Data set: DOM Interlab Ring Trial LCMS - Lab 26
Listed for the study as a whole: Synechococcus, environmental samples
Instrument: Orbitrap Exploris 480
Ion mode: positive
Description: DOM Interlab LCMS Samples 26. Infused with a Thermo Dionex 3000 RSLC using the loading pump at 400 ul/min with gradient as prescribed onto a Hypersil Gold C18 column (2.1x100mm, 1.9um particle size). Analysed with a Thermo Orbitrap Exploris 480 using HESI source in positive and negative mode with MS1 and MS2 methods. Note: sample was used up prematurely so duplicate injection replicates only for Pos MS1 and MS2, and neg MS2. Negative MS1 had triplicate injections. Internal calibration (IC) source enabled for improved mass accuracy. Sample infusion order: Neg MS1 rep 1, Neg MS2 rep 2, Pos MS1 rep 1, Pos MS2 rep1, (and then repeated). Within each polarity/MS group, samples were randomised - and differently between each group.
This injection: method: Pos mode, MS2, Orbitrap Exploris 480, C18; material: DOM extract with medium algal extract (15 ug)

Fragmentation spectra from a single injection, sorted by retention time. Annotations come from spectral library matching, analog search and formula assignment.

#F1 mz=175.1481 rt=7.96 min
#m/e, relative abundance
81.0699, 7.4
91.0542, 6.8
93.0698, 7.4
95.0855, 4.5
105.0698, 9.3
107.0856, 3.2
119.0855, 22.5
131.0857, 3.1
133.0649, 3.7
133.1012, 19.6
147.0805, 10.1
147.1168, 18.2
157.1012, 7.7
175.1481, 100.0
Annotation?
The ion is C13H19+. (p = 0.99)

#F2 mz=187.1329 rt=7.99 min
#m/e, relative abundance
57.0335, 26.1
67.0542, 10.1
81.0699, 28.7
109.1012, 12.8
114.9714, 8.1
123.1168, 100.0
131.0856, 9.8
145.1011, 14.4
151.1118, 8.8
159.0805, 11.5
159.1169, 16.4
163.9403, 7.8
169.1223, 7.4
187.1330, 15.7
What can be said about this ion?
Main product ions: 123.1168 C9H15+, 81.0699 C6H9+. C10H19O3+; most likely C10H18O3 as [M+H]+. No structure assigned. (p = 0.92)

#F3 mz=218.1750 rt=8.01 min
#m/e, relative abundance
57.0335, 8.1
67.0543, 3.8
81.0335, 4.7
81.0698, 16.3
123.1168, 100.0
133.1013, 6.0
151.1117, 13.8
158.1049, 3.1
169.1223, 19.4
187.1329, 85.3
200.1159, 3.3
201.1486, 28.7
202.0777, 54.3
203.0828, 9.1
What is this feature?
C11H24NO3+; most likely C11H20O3 as [M+NH4]+. No structure assigned. (p = 0.95)

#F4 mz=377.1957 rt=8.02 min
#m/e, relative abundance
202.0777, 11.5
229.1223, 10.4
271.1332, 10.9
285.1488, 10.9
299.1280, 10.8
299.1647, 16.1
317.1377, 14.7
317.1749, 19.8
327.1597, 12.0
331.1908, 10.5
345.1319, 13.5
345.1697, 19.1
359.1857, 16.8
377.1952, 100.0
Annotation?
Fragment formulas: 359.1857 C21H27O5+, 345.1697 C20H25O5+, 317.1749 C19H25O4+, 299.1647 C19H23O3+. The ion is C21H29O6+. (p = 0.99)

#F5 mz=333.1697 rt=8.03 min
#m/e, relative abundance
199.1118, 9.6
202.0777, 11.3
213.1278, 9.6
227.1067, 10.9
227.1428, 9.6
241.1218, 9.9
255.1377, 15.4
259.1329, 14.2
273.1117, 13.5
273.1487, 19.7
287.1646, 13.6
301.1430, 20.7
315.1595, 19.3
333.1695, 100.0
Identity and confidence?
The ion is C19H25O5+. (p = 1.00)

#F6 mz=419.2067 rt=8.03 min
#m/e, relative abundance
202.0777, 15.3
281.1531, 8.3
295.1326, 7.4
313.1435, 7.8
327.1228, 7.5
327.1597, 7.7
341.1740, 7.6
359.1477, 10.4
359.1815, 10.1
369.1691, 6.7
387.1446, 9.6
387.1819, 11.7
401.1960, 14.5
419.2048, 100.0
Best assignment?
The ion is C23H31O7+. (p = 0.95)

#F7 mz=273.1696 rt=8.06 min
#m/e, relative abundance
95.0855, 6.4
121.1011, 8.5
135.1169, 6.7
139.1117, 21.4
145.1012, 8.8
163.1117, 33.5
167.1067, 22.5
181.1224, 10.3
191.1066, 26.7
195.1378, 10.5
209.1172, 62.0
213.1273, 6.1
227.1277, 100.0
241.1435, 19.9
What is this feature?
C14H25O5+; most likely C14H24O5 as [M+H]+. No structure assigned. (p = 0.99)

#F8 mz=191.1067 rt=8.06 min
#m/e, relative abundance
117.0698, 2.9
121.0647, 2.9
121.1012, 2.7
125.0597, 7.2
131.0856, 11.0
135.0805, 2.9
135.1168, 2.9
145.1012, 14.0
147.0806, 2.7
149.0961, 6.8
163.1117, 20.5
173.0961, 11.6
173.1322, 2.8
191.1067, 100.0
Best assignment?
The ion is C12H15O2+. (p = 1.00) May be an in-source fragment of F7.

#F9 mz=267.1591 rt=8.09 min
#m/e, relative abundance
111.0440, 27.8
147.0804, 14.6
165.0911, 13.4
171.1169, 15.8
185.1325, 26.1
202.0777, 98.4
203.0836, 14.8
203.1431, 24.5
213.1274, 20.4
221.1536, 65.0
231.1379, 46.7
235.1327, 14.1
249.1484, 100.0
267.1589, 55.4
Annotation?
The ion is C15H23O4+. (p = 0.99)

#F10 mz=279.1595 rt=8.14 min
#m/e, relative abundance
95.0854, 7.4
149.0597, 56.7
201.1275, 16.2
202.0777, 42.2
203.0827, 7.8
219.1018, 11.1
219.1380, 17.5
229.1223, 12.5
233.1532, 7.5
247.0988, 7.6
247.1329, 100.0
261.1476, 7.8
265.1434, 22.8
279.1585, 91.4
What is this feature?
Fragments: 265.1434 C15H21O4+, 247.1329 C15H19O3+, 219.1380 C14H19O2+, 149.0597 C9H9O2+. The ion is C16H23O4+. (p = 1.00)

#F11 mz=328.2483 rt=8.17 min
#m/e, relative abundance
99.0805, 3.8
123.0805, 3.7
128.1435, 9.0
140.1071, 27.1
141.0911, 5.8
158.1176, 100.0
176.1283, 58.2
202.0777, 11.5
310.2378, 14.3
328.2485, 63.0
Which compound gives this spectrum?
[M+H]+ of C18H33NO4; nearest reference CC(C)CC1NC(=O)CCCCCCCC(C)OC(=O)CC1O, or a close isomer.

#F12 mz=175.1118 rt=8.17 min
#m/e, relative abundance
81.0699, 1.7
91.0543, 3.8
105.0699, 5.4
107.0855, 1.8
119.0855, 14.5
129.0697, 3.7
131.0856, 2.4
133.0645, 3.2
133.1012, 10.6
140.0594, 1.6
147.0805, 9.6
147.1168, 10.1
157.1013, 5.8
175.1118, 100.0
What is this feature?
Peaks explained: 147.1168 C11H15+, 133.1012 C10H13+, 119.0855 C9H11+. The ion is C12H15O+. Possibly formed in the source. (p = 1.00)

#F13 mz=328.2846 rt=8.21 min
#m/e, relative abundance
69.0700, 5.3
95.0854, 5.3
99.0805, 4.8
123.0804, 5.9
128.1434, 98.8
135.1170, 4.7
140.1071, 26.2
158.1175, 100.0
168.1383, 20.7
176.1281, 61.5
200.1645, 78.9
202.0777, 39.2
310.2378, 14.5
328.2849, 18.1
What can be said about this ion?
Assigned ions: 158.1175 C8H16NO2+, 128.1434 C8H18N+. The ion is C19H38NO3+. (p = 0.97)

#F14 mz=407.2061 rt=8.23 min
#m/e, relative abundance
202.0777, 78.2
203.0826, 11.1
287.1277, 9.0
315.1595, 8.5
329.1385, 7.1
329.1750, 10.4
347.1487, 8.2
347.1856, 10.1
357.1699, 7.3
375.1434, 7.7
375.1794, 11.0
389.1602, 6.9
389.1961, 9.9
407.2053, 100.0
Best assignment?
Fragment formulas: 375.1794 C21H27O6+, 329.1750 C20H25O4+. C22H31O7+; most likely C22H30O7 as [M+H]+. No structure assigned. (p = 0.81)

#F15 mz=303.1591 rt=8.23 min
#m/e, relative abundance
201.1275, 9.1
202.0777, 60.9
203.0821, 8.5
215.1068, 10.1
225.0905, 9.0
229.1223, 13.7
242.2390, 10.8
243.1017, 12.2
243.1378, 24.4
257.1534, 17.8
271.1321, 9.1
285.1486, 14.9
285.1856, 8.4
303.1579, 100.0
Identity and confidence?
The ion is C18H23O4+. (p = 0.98)

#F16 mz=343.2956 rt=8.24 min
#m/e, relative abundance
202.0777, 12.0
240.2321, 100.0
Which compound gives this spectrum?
The ion is C19H39N2O3+. (p = 1.00)

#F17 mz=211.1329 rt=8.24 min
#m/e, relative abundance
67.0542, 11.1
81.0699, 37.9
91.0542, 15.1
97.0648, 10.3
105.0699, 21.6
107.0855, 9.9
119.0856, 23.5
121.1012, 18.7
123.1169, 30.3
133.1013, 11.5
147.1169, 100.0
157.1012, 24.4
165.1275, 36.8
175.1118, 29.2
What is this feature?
The ion is C12H19O3+. (p = 1.00)

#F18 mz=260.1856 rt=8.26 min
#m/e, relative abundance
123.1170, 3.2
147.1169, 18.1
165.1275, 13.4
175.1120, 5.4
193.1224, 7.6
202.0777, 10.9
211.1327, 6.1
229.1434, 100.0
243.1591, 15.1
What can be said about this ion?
Main product ions: 243.1591 C13H23O4+, 229.1434 C12H21O4+, 147.1169 C11H15+. The ion is C13H26NO4+. (p = 1.00)

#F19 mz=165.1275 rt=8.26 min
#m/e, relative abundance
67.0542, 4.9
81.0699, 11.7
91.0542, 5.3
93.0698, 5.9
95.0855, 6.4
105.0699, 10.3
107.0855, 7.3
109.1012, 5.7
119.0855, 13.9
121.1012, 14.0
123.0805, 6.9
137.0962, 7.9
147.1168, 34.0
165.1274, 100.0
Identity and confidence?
The ion is C11H17O+. Class: Organooxygen compounds. Possibly formed in the source. (p = 1.00)

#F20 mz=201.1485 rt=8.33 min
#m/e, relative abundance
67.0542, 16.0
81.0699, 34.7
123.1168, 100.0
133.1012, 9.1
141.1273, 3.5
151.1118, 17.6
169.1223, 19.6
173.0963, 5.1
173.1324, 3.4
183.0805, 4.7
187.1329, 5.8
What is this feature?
C11H21O3+; most likely C11H20O3 as [M+H]+. No structure assigned. (p = 0.94)

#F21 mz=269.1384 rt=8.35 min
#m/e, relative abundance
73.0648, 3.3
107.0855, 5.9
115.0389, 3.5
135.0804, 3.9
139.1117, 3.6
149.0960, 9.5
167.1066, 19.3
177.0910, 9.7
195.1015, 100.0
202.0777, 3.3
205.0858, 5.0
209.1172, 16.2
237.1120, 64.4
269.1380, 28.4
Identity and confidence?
The ion is C14H21O5+. (p = 1.00)

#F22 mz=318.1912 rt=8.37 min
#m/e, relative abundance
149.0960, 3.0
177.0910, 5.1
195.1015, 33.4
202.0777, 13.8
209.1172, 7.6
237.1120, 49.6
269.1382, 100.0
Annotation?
Assigned ions: 269.1382 C14H21O5+, 237.1120 C13H17O4+, 209.1172 C12H17O3+. C15H28NO6+; most likely C15H24O6 as [M+NH4]+. No structure assigned. (p = 0.98)

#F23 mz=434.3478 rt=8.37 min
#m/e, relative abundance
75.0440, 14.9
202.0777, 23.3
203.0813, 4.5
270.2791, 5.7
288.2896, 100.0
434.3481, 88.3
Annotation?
The ion is C23H48NO6+. (p = 0.96)

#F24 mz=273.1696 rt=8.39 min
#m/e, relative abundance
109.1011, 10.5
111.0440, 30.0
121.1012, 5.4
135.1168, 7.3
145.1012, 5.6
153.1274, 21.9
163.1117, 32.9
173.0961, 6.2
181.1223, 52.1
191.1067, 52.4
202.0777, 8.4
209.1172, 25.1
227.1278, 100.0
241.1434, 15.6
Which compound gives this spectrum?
C14H25O5+; most likely C14H24O5 as [M+H]+. No structure assigned. (p = 1.00)

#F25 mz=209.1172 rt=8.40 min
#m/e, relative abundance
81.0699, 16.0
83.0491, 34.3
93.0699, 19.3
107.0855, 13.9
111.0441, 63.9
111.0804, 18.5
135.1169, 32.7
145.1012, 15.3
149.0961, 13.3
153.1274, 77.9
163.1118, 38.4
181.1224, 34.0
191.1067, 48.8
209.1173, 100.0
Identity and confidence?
The ion is C12H17O3+. (p = 1.00) Possibly an in-source product of F21.

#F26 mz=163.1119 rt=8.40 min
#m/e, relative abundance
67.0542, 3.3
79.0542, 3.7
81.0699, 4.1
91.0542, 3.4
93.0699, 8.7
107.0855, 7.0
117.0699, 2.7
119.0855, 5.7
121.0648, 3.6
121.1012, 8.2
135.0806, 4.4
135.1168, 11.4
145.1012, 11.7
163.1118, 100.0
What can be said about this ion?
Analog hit: 3-(2-methylpropyl)-3a,4,5,6-tetrahydro-2-benzofuran-1(3h)-one | CC(C)CC1OC(=O)C2=CCCCC21 | [M+H-H2O]+ | delta -14.0157 | -CH2. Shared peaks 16, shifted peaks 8. That gives C11H15O+. The formula is firmer than the structure. Co-elutes with F24, which gives this ion as a fragment: possibly formed in the source.

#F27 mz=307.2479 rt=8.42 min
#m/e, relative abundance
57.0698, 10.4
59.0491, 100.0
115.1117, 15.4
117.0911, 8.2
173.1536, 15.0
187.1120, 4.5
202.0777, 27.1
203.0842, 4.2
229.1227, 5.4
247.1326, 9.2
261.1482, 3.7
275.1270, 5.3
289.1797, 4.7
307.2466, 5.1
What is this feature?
C16H35O5+; most likely C16H34O5 as [M+H]+. No structure assigned. Class: Organooxygen compounds. (p = 0.97).
Structure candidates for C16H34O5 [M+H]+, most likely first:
- 3-[3-[3-(3-butoxypropoxy)propoxy]propoxy]propan-1-ol, CCCCOCCCOCCCOCCCOCCCO, p=23%
- CCCCOCC(C)OCC(C)OCC(C)OCC(C)O, p=13%
- none of these, p=64%

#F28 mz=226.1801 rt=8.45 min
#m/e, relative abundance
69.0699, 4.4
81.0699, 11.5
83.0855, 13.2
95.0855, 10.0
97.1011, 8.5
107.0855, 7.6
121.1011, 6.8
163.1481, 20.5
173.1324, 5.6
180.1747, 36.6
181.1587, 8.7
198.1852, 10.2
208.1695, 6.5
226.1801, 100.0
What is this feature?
Fragments: 180.1747 C12H22N+, 163.1481 C12H19+. The ion is C13H24NO2+. (p = 1.00).
Structure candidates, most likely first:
- 13-amino-13-oxotridecanoic acid, NC(=O)CCCCCCCCCCCC(=O)O as [M+H-H2O]+ (in silico), p=9%
- azacyclotetradecane-2,14-dione, O=C1CCCCCCCCCCCC(=O)N1 as [M+H]+, p=3%
- 12-(methylamino)-12-oxododecanoic acid, CNC(=O)CCCCCCCCCCC(=O)O as [M+H-H2O]+, p=3%
- none of these, p=85%

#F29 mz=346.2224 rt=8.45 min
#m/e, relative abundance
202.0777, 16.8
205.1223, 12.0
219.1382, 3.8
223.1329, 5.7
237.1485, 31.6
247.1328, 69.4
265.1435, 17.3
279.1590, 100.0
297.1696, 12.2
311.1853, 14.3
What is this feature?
Fragments: 279.1590 C16H23O4+, 247.1328 C15H19O3+. C17H32NO6+; most likely C17H28O6 as [M+NH4]+. No structure assigned. (p = 0.99)

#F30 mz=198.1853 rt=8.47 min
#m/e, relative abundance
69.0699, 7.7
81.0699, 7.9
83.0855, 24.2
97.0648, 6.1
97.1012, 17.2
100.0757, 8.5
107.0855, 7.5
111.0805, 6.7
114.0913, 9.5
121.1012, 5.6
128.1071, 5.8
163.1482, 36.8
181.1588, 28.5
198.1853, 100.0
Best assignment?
Fragment formulas: 181.1588 C12H21O+, 163.1482 C12H19+, 114.0913 C6H12NO+, 100.0757 C5H10NO+, 97.1012 C7H13+, 83.0855 C6H11+. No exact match. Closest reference: 12-Hydroxy lauric acid, O=C(O)CCCCCCCCCCCO ([M+H-H2O]+ 199.1693), shifted by -0.9840 (+HN -O). 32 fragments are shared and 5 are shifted. That gives C12H24NO+. Suggests O replaced by NH (such as acid to amide).
